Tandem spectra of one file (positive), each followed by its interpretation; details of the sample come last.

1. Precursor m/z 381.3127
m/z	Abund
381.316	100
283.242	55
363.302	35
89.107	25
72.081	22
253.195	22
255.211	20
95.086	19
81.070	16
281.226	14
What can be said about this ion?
Ion formula C27H41O+; adduct and structure open. Class: Steroids and steroid derivatives. (p = 0.99). RT 12.5 min.
Annotated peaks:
381.316 C27H41O+ (precursor)
283.242 C21H31+ loss of C6H10O
281.226 C21H29+
255.211 C19H27+
253.195 C19H25+
95.086 C7H11+
81.070 C6H9+

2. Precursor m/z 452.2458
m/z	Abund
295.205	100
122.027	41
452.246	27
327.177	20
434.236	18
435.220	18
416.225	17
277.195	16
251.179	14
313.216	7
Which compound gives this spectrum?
Ion formula probably C24H38NO5S+. Class: Steroids and steroid derivatives. (p = 0.82). RT 12.6 min.
Annotated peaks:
452.246 C24H38NO5S+ (precursor)
435.220 C24H35O5S+ loss of NH3
434.236 C24H36NO4S+ loss of H2O
416.225 C24H34NO3S+ loss of 2 H2O
327.177 C21H27OS+
313.216 C21H29O2+
295.205 C21H27O+
277.195 C21H25+
251.179 C19H23+
122.027 C3H8NO2S+

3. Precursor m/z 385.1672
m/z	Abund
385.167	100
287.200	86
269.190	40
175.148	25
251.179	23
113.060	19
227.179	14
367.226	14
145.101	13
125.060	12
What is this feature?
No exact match. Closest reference: testosterone sulfate, CC12CCC(=O)C=C1CCC1C2CCC2(C)C(OS(=O)(=O)O)CCC12 ([M+H]+ 369.1730), shifted by +15.9949 (+O). Ion C19H29O6S+, neutral C19H28O6S. The scaffold is a hypothesis. RT 12.5 min.
Annotated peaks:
385.167 C19H29O6S+ (precursor)
287.200 C19H27O2+ loss of H2O4S
175.148 C13H19+
145.101 C11H13+
125.060 C7H9O2+
113.060 C6H9O2+

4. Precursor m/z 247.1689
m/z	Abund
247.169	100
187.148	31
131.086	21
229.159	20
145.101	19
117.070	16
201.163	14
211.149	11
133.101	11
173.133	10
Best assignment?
Ion formula C16H23O2+; adduct and structure open. (p = 1.00). RT 12.3 min.
Annotated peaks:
247.169 C16H23O2+ (precursor)
229.159 C16H21O+ loss of H2O
211.149 C16H19+ loss of 2 H2O
201.163 C15H21+ loss of CH2O2
187.148 C14H19+ loss of C2H4O2
173.133 C13H17+ loss of C3H6O2
145.101 C11H13+
133.101 C10H13+
131.086 C10H11+
117.070 C9H9+

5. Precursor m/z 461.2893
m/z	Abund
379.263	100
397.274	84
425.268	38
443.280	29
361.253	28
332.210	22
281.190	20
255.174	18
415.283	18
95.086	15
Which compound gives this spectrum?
Ion formula C27H41O6+; adduct and structure open. Class: Steroids and steroid derivatives. (p = 1.00). RT 12.1 min.
Annotated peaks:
443.280 C27H39O5+ loss of H2O
425.268 C27H37O4+ loss of 2 H2O
415.283 C26H39O4+ loss of CH2O2
397.274 C26H37O3+ loss of CH2O2 + H2O
379.263 C26H35O2+ loss of CH6O4
361.253 C26H33O+
281.190 C20H25O+
255.174 C18H23O+
95.086 C7H11+

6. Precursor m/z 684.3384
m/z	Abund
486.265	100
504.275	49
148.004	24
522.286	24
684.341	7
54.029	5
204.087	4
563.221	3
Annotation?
C32H55NNaO11S+; most likely C32H55NO11S as [M+Na]+. No structure assigned. Class: Steroids and steroid derivatives. (p = 0.96). RT 12.1 min.
Possible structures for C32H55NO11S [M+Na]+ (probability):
CC(CCC(=O)NCCS(=O)(=O)O)C1CCC2C3CCC4CC(OC5OC(CO)C(O)C(O)C5O)CCC4(C)C3CC(O)C12C (in silico) (13%)
CC(CCC(=O)NCCS(=O)(=O)O)C1CCC2C3C(O)CC4CC(OC5OC(CO)C(O)C(O)C5O)CCC4(C)C3CCC12C (in silico) (4%)
something else (83%)
Annotated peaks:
684.341 C32H55NNaO11S+ (precursor)
522.286 C26H45NNaO6S+
504.275 C26H43NNaO5S+
486.265 C26H41NNaO4S+

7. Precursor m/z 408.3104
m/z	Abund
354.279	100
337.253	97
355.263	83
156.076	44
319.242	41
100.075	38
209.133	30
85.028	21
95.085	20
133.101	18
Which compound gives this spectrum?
Ion formula C24H42NO4+; adduct and structure open. Class: Steroids and steroid derivatives. (p = 1.00). RT 12.4 min.
Possible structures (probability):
Apocholic acid, CC(CCC(=O)O)C1CCC2=C3CCC4CC(O)CCC4(C)C3CC(O)C21C as [M+NH4]+ (16%)
3a,7k-chenodeoxy-cholic-acid, CC(CCC(=O)O)C1CCC2C3C(=O)CC4CC(O)CCC4(C)C3CCC12C as [M+NH4]+ (12%)
CC(CCC(N)=O)C1CCC2C3C(O)CC4CC(O)CCC4(C)C3CC(O)C12C as [M+H]+ (9%)
something else (63%)
Annotated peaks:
355.263 C24H35O2+ loss of 2 H2O + NH3
354.279 C24H36NO+ loss of 3 H2O
337.253 C24H33O+ loss of H9NO3
319.242 C24H31+ loss of H11NO4
209.133 C16H17+
133.101 C10H13+
100.075 C5H10NO+
95.085 C7H11+
85.028 C4H5O2+

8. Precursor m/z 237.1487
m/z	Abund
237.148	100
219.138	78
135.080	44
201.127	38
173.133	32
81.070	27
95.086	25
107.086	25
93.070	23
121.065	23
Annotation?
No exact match. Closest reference: Dihydroartemisinin, CC1CCC2C(C)C(O)OC3OC4(C)CCC1C32OO4 ([M+H-2H2O]+ 249.1485), shifted by -12.0000 (-C). That gives C14H21O3+. The link is tentative. RT 12.5 min.
Annotated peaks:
237.148 C14H21O3+ (precursor)
219.138 C14H19O2+ loss of H2O
201.127 C14H17O+ loss of 2 H2O
173.133 C13H17+ loss of CH2O2 + H2O
135.080 C9H11O+
121.065 C8H9O+
107.086 C8H11+
95.086 C7H11+
93.070 C7H9+
81.070 C6H9+

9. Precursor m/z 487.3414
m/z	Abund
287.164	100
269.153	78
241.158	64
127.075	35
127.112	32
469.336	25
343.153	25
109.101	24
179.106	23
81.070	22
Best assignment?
Ion formula C30H47O5+; adduct and structure open. (p = 0.98). RT 12.4 min.
Annotated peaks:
287.164 C18H23O3+
269.153 C18H21O2+
241.158 C17H21O+
179.106 C11H15O2+
127.112 C8H15O+
127.075 C7H11O2+
109.101 C8H13+
81.070 C6H9+

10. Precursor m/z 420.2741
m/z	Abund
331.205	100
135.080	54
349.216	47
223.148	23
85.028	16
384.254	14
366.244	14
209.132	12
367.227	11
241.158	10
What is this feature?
Ion formula C24H38NO5+; adduct and structure open. (p = 0.99). RT 12.2 min.
Annotated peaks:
384.254 C24H34NO3+ loss of 2 H2O
367.227 C24H31O3+ loss of 2 H2O + NH3
366.244 C24H32NO2+ loss of 3 H2O
349.216 C24H29O2+ loss of H9NO3
331.205 C24H27O+ loss of H11NO4
241.158 C17H21O+
223.148 C17H19+
209.132 C16H17+
135.080 C9H11O+
85.028 C4H5O2+

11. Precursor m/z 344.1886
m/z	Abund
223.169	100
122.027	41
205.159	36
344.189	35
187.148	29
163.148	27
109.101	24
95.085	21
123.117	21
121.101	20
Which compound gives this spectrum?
C17H30NO4S+; most likely C17H29NO4S as [M+H]+. No structure assigned. Class: Carboxylic acids and derivatives. (p = 0.85). RT 12.3 min.
Annotated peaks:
344.189 C17H30NO4S+ (precursor)
223.169 C14H23O2+
205.159 C14H21O+
187.148 C14H19+
163.148 C12H19+
123.117 C9H15+
122.027 C3H8NO2S+
121.101 C9H13+
109.101 C8H13+
95.085 C7H11+

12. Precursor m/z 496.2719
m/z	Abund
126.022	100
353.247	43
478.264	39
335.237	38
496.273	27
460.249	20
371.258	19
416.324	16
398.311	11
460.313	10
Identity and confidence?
C26H42NO6S+; most likely C26H41NO6S as [M+H]+. No structure assigned. Class: Steroids and steroid derivatives. (p = 0.80). RT 12.5 min.
Annotated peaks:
496.273 C26H42NO6S+ (precursor)
478.264 C26H40NO5S+ loss of H2O
371.258 C24H35O3+
353.247 C24H33O2+
335.237 C24H31O+
126.022 C2H8NO3S+

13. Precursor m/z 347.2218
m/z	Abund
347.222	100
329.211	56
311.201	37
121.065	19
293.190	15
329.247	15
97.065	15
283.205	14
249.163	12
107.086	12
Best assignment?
Formula C21H30O4, ion [M+H]+. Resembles Corticosterone (CC12CCC(=O)C=C1CCC1C2C(O)CC2(C)C(C(=O)CO)CCC12) but not peak for peak; possibly an isomer. Compound class: Lipids and lipid-like molecules / Steroids and steroid derivatives. RT 12.3 min.
Annotated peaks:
347.222 C21H31O4+ (precursor)
329.211 C21H29O3+ loss of H2O
311.201 C21H27O2+ loss of 2 H2O
293.190 C21H25O+ loss of 3 H2O
121.065 C8H9O+
107.086 C8H11+
97.065 C6H9O+

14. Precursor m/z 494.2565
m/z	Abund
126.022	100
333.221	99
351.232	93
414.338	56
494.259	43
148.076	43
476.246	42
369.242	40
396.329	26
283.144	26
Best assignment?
Ion formula C26H40NO6S+; adduct and structure open. Class: Steroids and steroid derivatives. (p = 0.99). RT 12.1 min.
Annotated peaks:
494.259 C26H40NO6S+ (precursor)
476.246 C26H38NO5S+ loss of H2O
369.242 C24H33O3+
351.232 C24H31O2+
333.221 C24H29O+
148.076 C9H10NO+
126.022 C2H8NO3S+

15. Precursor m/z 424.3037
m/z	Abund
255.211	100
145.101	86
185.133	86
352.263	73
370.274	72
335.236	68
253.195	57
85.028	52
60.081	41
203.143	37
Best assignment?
Fragments are those of a acylcarnitine. Mass fits CAR 17:3;O, C24H41NO5, as [M+H]+. RT 12.3 min.
Annotated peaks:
370.274 C24H36NO2+ loss of 3 H2O
352.263 C24H34NO+ loss of H8O4
335.236 C24H31O+ loss of H11NO4
203.143 C14H19O+
185.133 C14H17+
145.101 C11H13+
85.028 C4H5O2+
60.081 C3H10N+

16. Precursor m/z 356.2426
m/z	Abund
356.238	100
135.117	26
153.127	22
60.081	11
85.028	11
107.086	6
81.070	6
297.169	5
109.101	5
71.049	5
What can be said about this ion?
[M+H]+ of CAR 12:2;O, C19H33NO5 (rule-based lipid annotation). RT 12.6 min.
Annotated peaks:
297.169 C16H25O5+ loss of C3H9N
153.127 C10H17O+
135.117 C10H15+
109.101 C8H13+
107.086 C8H11+
85.028 C4H5O2+
81.070 C6H9+
71.049 C4H7O+
60.081 C3H10N+

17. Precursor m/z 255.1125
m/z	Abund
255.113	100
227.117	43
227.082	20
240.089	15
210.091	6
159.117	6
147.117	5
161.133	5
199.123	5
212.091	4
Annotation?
Ion formula C15H15N2O2+; adduct and structure open. (p = 0.98). RT 12.3 min.
Annotated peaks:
255.113 C15H15N2O2+ (precursor)
240.089 C14H12N2O2+•
227.117 C14H15N2O+ loss of CO
227.082 C13H11N2O2+ loss of C2H4
210.091 C14H12NO+ loss of CH3NO
199.123 C13H15N2+ loss of C2O2
159.117 C12H15+ loss of C3N2O2

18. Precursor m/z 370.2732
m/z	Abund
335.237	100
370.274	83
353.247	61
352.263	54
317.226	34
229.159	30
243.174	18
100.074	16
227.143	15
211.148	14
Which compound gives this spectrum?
Ion formula C24H36NO2+; adduct and structure open. Class: Steroids and steroid derivatives. (p = 1.00). RT 12.3 min.
Annotated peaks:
370.274 C24H36NO2+ (precursor)
353.247 C24H33O2+ loss of NH3
352.263 C24H34NO+ loss of H2O
335.237 C24H31O+ loss of H2O + NH3
317.226 C24H29+ loss of 2 H2O + NH3
243.174 C17H23O+
229.159 C16H21O+
227.143 C16H19O+
211.148 C16H19+

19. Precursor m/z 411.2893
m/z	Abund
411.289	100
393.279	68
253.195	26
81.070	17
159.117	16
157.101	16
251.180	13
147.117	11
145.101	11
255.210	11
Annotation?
Ion formula C27H39O3+; adduct and structure open. (p = 1.00). RT 12.1 min.
Annotated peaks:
411.289 C27H39O3+ (precursor)
393.279 C27H37O2+ loss of H2O
255.210 C19H27+
253.195 C19H25+
251.180 C19H23+
159.117 C12H15+
157.101 C12H13+
147.117 C11H15+
145.101 C11H13+
81.070 C6H9+

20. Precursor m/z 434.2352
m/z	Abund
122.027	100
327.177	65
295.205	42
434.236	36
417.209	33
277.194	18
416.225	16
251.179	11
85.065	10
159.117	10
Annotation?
Ion formula C24H36NO4S+; adduct and structure open. (p = 0.93). RT 12.6 min.
Annotated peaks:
434.236 C24H36NO4S+ (precursor)
417.209 C24H33O4S+ loss of NH3
416.225 C24H34NO3S+ loss of H2O
327.177 C21H27OS+
295.205 C21H27O+
277.194 C21H25+
251.179 C19H23+
159.117 C12H15+
122.027 C3H8NO2S+
85.065 C5H9O+

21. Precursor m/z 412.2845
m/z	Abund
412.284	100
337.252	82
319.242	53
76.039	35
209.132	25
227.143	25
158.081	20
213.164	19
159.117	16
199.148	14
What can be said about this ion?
Ion formula C26H38NO3+; adduct and structure open. Class: Steroids and steroid derivatives. (p = 0.99). RT 12.1 min.
Annotated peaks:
412.284 C26H38NO3+ (precursor)
337.252 C24H33O+ loss of C2H5NO2
319.242 C24H31+ loss of C2H7NO3
227.143 C16H19O+
213.164 C16H21+
209.132 C16H17+
199.148 C15H19+
159.117 C12H15+
158.081 C7H12NO3+
76.039 C2H6NO2+

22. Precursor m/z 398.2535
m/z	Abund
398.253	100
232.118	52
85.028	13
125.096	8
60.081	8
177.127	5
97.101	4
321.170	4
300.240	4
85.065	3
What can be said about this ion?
C21H36NO6+; most likely C21H35NO6 as [M+H]+. No structure assigned. Class: Fatty Acyls. (p = 0.92). RT 12.1 min.
Annotated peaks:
398.253 C21H36NO6+ (precursor)
321.170 C18H25O5+ loss of C3H11NO
232.118 C10H18NO5+
177.127 C12H17O+
125.096 C8H13O+
97.101 C7H13+
85.065 C5H9O+
85.028 C4H5O2+
60.081 C3H10N+

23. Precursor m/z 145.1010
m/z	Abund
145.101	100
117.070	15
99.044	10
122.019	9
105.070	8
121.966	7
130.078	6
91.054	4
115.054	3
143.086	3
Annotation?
Ion formula C11H13+; adduct and structure open. (p = 0.99). RT 12.3 min.
Annotated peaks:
145.101 C11H13+ (precursor)
130.078 C10H10+•
117.070 C9H9+ loss of C2H4
115.054 C9H7+ loss of C2H6
105.070 C8H9+ loss of C3H4
91.054 C7H7+ loss of C4H6

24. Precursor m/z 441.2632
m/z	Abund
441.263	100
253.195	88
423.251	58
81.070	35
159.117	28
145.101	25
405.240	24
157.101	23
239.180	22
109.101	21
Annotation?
Ion formula C27H37O5+; adduct and structure open. Class: Steroids and steroid derivatives. (p = 0.99). RT 12.2 min.
Annotated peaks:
441.263 C27H37O5+ (precursor)
423.251 C27H35O4+ loss of H2O
253.195 C19H25+
239.180 C18H23+
159.117 C12H15+
157.101 C12H13+
145.101 C11H13+
109.101 C8H13+
81.070 C6H9+

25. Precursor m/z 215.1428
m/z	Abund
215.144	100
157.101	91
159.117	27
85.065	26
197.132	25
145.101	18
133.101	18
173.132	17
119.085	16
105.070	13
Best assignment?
Ion formula C15H19O+; adduct and structure open. (p = 1.00). RT 12.2 min.
Possible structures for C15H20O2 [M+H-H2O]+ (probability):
C=C1C(=O)OC2CC3(C)CCCC(=C)C3CC12 (31%)
mokkolactone, C=C1CCC2C(C)C(=O)OC2C2C(=C)CCC12 (4%)
something else (65%)
Annotated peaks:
215.144 C15H19O+ (precursor)
197.132 C15H17+ loss of H2O
173.132 C13H17+ loss of C2H2O
159.117 C12H15+ loss of C3H4O
157.101 C12H13+ loss of C3H6O
145.101 C11H13+ loss of C4H6O
133.101 C10H13+ loss of C5H6O
119.085 C9H11+ loss of C6H8O
105.070 C8H9+
85.065 C5H9O+

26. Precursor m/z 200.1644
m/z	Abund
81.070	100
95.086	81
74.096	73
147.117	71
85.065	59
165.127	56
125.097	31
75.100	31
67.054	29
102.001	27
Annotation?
Ion formula C11H22NO2+; adduct and structure open. (p = 0.92). RT 12.4 min.
Annotated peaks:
165.127 C11H17O+ loss of H2O + NH3
147.117 C11H15+ loss of 2 H2O + NH3
125.097 C8H13O+ loss of C3H9NO
95.086 C7H11+
85.065 C5H9O+
81.070 C6H9+
74.096 C4H12N+
67.054 C5H7+

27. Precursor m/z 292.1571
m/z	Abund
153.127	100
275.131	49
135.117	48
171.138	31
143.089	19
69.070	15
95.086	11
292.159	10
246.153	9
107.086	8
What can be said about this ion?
Ion formula C13H26NO4S+; adduct and structure open. Class: Carboxylic acids and derivatives. (p = 0.99). RT 12.2 min.
Annotated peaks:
292.159 C13H26NO4S+ (precursor)
275.131 C13H23O4S+ loss of NH3
246.153 C12H24NO2S+ loss of CH2O2
171.138 C10H19O2+
153.127 C10H17O+
143.089 C8H15S+
135.117 C10H15+
107.086 C8H11+
95.086 C7H11+
69.070 C5H9+

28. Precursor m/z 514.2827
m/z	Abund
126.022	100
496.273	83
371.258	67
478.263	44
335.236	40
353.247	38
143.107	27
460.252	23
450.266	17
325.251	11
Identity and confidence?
C26H44NO7S+; most likely C26H43NO7S as [M+H]+. No structure assigned. Class: Steroids and steroid derivatives. (p = 0.91). RT 12.1 min.
Possible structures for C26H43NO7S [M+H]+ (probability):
CC(CCC(=O)NCCS(=O)(=O)O)C1CCC2C3C(=O)C(O)C4CC(O)CCC4(C)C3CCC12C (in silico) (11%)
7-oxo-taurodeoxycholate, CC(CCC(=O)NCCS(=O)(=O)O)C1CCC2C3C(=O)CC4CC(O)CCC4(C)C3CC(O)C12C (6%)
something else (83%)
Annotated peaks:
496.273 C26H42NO6S+ loss of H2O
478.263 C26H40NO5S+ loss of 2 H2O
460.252 C26H38NO4S+ loss of 3 H2O
450.266 C25H40NO4S+ loss of CH2O2 + H2O
371.258 C24H35O3+
353.247 C24H33O2+
335.236 C24H31O+
143.107 C8H15O2+
126.022 C2H8NO3S+

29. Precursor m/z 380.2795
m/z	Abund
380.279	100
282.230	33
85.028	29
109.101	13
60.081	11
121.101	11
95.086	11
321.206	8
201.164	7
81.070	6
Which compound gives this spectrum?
CAR 15:3, C22H37NO4, [M+H]+; acylcarnitine by its class-specific fragments. Double-bond position and branching are not determined. RT 12.4 min.
Annotated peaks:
380.279 C22H38NO4+ (precursor)
321.206 C19H29O4+ loss of C3H9N
201.164 C15H21+
121.101 C9H13+
109.101 C8H13+
95.086 C7H11+
85.028 C4H5O2+
81.070 C6H9+
60.081 C3H10N+

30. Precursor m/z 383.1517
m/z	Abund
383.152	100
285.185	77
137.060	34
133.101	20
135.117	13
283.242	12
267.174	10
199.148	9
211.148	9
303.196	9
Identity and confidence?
Ion C19H27O6S+; neutral C19H26O6S, RDBE 7; structure open. RT 12.3 min.
Annotated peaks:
383.152 C19H27O6S+ (precursor)
303.196 C19H27O3+ loss of SO3
285.185 C19H25O2+ loss of H2O4S
211.148 C16H19+
199.148 C15H19+
137.060 C8H9O2+
135.117 C10H15+
133.101 C10H13+

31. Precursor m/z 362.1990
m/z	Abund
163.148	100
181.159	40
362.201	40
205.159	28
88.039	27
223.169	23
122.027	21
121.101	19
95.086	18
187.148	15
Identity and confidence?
C17H32NO5S+; most likely C17H31NO5S as [M+H]+. No structure assigned. (p = 0.83). RT 12.6 min.
Annotated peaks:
362.201 C17H32NO5S+ (precursor)
223.169 C14H23O2+
205.159 C14H21O+
187.148 C14H19+
181.159 C12H21O+
163.148 C12H19+
122.027 C3H8NO2S+
121.101 C9H13+
95.086 C7H11+
88.039 C3H6NO2+

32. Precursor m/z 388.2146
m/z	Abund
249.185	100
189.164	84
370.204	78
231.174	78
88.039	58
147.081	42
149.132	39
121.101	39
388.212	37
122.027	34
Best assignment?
C19H34NO5S+; most likely C19H33NO5S as [M+H]+. No structure assigned. (p = 0.95). RT 12.2 min.
Annotated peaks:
388.212 C19H34NO5S+ (precursor)
370.204 C19H32NO4S+ loss of H2O
249.185 C16H25O2+
231.174 C16H23O+
189.164 C14H21+
149.132 C11H17+
147.081 C10H11O+
122.027 C3H8NO2S+
121.101 C9H13+
88.039 C3H6NO2+

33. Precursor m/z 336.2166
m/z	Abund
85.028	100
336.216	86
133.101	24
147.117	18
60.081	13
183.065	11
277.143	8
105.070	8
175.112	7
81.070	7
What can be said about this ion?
Ion formula C19H30NO4+; adduct and structure open. Class: Fatty Acyls. (p = 1.00). RT 12.6 min.
Annotated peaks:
336.216 C19H30NO4+ (precursor)
277.143 C16H21O4+ loss of C3H9N
183.065 C9H11O4+
175.112 C12H15O+
147.117 C11H15+
133.101 C10H13+
105.070 C8H9+
85.028 C4H5O2+
81.070 C6H9+
60.081 C3H10N+

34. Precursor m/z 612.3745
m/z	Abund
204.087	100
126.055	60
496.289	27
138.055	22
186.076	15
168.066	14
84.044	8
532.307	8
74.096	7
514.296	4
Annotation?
C32H54NO10+; most likely C32H53NO10 as [M+H]+. No structure assigned. Class: Steroids and steroid derivatives. (p = 0.95). RT 12.4 min.
Possible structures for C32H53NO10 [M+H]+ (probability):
CC(=O)NC1C(OC2CCC3(C)C(C2)C(O)C(O)C2C4CCC(C(C)CCC(=O)O)C4(C)CCC23)OC(CO)C(O)C1O (17%)
CC(=O)NC1C(OC2CCC3(C)C(C2)CC(O)C2C3CC(O)C3(C)C(C(C)CCC(=O)O)CCC23)OC(CO)C(O)C1O (11%)
CC(=O)NC1C(OC2C(O)C3C4CCC(C(C)CCC(=O)O)C4(C)CCC3C3(C)CCC(O)CC23)OC(CO)C(O)C1O (in silico) (6%)
something else (66%)
Annotated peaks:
204.087 C8H14NO5+
186.076 C8H12NO4+
168.066 C8H10NO3+
138.055 C7H8NO2+
126.055 C6H8NO2+
84.044 C4H6NO+
74.096 C4H12N+

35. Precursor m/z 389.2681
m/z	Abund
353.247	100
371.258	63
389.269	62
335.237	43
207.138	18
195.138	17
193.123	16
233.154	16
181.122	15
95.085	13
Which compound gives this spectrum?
Level 3: related to the [M+H-H2O]+ ion of Deoxycholic acid, CC(CCC(=O)O)C1CCC2C3CCC4CC(O)CCC4(C)C3CC(O)C12C, with +O -H2 (+13.9793 Da). That gives C24H37O4+. Likely change: CH2 oxidized to a carbonyl. The formula is firmer than the structure. RT 12.4 min.
Annotated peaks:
389.269 C24H37O4+ (precursor)
371.258 C24H35O3+ loss of H2O
353.247 C24H33O2+ loss of 2 H2O
335.237 C24H31O+ loss of 3 H2O
233.154 C15H21O2+
207.138 C13H19O2+
195.138 C12H19O2+
193.123 C12H17O2+
181.122 C11H17O2+
95.085 C7H11+

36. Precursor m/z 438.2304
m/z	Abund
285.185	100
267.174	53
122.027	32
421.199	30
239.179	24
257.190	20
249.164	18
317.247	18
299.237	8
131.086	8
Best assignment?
Level 4: C23H35NO5S | [M+H]+. RT 12.5 min.
Annotated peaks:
317.247 C21H33O2+
299.237 C21H31O+
285.185 C19H25O2+
267.174 C19H23O+
257.190 C18H25O+
239.179 C18H23+
131.086 C10H11+
122.027 C3H8NO2S+

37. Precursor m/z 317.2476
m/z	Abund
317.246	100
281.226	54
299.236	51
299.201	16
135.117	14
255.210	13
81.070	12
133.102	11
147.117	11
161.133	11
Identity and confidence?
Ion formula C21H33O2+; adduct and structure open. Class: Steroids and steroid derivatives. (p = 1.00) Co-elutes with scan 36, which gives this ion as a fragment: possibly formed in the source. RT 12.5 min.
Annotated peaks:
317.246 C21H33O2+ (precursor)
299.236 C21H31O+ loss of H2O
281.226 C21H29+ loss of 2 H2O
255.210 C19H27+ loss of C2H6O2
161.133 C12H17+
147.117 C11H15+
135.117 C10H15+
133.102 C10H13+
81.070 C6H9+

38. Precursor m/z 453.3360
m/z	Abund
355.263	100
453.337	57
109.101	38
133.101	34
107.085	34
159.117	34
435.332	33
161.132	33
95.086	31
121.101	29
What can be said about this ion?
Ion formula C30H45O3+; adduct and structure open. (p = 0.99). RT 12.3 min.
Annotated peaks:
453.337 C30H45O3+ (precursor)
355.263 C24H35O2+ loss of C6H10O
161.132 C12H17+
159.117 C12H15+
133.101 C10H13+
121.101 C9H13+
109.101 C8H13+
107.085 C8H11+
95.086 C7H11+

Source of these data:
Source: Homo sapiens
Run details: method: LC-MS/MS positive, data-dependent MS2 setting IE1; material: meconium
Title: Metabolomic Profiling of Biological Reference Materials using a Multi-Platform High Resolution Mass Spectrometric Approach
